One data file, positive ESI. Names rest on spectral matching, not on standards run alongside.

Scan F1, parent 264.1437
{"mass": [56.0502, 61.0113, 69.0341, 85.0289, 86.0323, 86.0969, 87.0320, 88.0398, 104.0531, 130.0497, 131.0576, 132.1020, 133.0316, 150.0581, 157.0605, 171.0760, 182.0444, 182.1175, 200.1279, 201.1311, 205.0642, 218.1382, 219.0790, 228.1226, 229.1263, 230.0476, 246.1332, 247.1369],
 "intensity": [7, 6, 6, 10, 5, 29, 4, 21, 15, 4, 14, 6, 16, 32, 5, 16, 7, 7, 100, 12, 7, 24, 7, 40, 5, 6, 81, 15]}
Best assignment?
Likely formula C11H21NO6 ([M+H]+, ion C11H22NO6+). Confidence 0.98. tR 0.4 min.
Chance of each structure for C11H21NO6 [M+H]+: CC(C)CC(NCC(=O)C(O)C(O)CO)C(=O)O (0.14) | not listed (0.86)
Assigned peaks: 56.0502 = C3H6N+ | 69.0341 = C4H5O+ | 85.0289 = C4H5O2+ | 86.0969 = C5H12N+ | 88.0398 = C3H6NO2+ | 130.0497 = C5H8NO3+ | 132.1020 = C6H14NO2+ | 182.1175 = C10H16NO2+ loss of CH6O4 | 200.1279 = C10H18NO3+ loss of CH2O2 + H2O | 218.1382 = C10H20NO4+ loss of CH2O2 | 228.1226 = C11H18NO4+ loss of 2 H2O | 246.1332 = C11H20NO5+ loss of H2O

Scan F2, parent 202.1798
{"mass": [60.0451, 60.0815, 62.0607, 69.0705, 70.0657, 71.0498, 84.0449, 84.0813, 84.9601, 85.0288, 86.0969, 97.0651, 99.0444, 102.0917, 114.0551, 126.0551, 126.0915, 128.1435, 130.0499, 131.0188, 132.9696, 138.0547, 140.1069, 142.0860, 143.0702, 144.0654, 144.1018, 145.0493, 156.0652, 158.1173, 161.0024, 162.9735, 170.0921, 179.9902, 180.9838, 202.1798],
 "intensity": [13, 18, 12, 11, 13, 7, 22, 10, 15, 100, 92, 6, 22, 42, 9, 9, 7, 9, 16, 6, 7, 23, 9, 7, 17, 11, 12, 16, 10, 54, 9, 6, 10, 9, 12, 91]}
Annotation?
Ion formula C11H24NO2+; adduct and structure open. Confidence 0.92. tR 0.3 min.
Assigned peaks: 60.0451 = C2H6NO+ | 60.0815 = C3H10N+ | 62.0607 = C2H8NO+ | 69.0705 = C5H9+ | 70.0657 = C4H8N+ | 71.0498 = C4H7O+ | 84.0449 = C4H6NO+ | 84.0813 = C5H10N+ | 85.0288 = C4H5O2+ | 86.0969 = C5H12N+ | 97.0651 = C6H9O+ | 99.0444 = C5H7O2+ | 102.0917 = C5H12NO+ | 128.1435 = C8H18N+ loss of C3H6O2 | 140.1069 = C8H14NO+ loss of C3H10O | 144.1018 = C7H14NO2+ loss of C4H10 | 158.1173 = C8H16NO2+ loss of C3H8 | 202.1798 = C11H24NO2+ (precursor)

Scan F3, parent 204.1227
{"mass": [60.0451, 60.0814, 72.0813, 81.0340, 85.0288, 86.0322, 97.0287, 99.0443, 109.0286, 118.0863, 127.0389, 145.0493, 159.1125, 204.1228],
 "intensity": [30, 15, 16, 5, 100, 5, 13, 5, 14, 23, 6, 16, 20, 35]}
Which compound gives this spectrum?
Ion formula C9H18NO4+; adduct and structure open. Confidence 1.00. tR 0.3 min.
Assigned peaks: 60.0451 = C2H6NO+ | 60.0814 = C3H10N+ | 72.0813 = C4H10N+ | 81.0340 = C5H5O+ | 85.0288 = C4H5O2+ | 97.0287 = C5H5O2+ | 99.0443 = C5H7O2+ | 109.0286 = C6H5O2+ loss of C3H13NO2 | 118.0863 = C5H12NO2+ loss of C4H6O2 | 127.0389 = C6H7O3+ loss of C3H11NO | 145.0493 = C6H9O4+ loss of C3H9N | 204.1228 = C9H18NO4+ (precursor)

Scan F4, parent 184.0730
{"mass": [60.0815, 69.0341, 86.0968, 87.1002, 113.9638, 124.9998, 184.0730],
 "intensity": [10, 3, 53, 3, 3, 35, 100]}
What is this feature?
Phosphocholine, C5H15NO4P, [M]+, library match (level 2). SMILES C[N+](C)(C)CCOP(=O)(O)O. tR 0.3 min.
Assigned peaks: 60.0815 = C3H10N+ protonated trimethylamine | 86.0968 = C5H12N+ loss of H3PO4 | 124.9998 = C2H6O4P+ loss of C3H9N | 184.0730 = C5H15NO4P+ (precursor)

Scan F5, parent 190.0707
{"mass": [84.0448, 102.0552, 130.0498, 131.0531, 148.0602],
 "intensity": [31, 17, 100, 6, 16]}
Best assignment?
C7H11NO5, seen as [M+H]+. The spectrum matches N-acetyl-dl-glutamic acid, CC(=O)NC(CCC(=O)O)C(=O)O (MSI level 2). tR 0.3 min.
Assigned peaks: 84.0448 = C4H6NO+ | 102.0552 = C4H8NO2+ loss of C3H4O3 | 130.0498 = C5H8NO3+ loss of C2H4O2 | 148.0602 = C5H10NO4+ loss of C2H2O

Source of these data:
Sample origin: Homo sapiens
Instrument: Q Exactive
Study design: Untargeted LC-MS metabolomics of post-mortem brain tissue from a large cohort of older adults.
Material: brain tissue
Project: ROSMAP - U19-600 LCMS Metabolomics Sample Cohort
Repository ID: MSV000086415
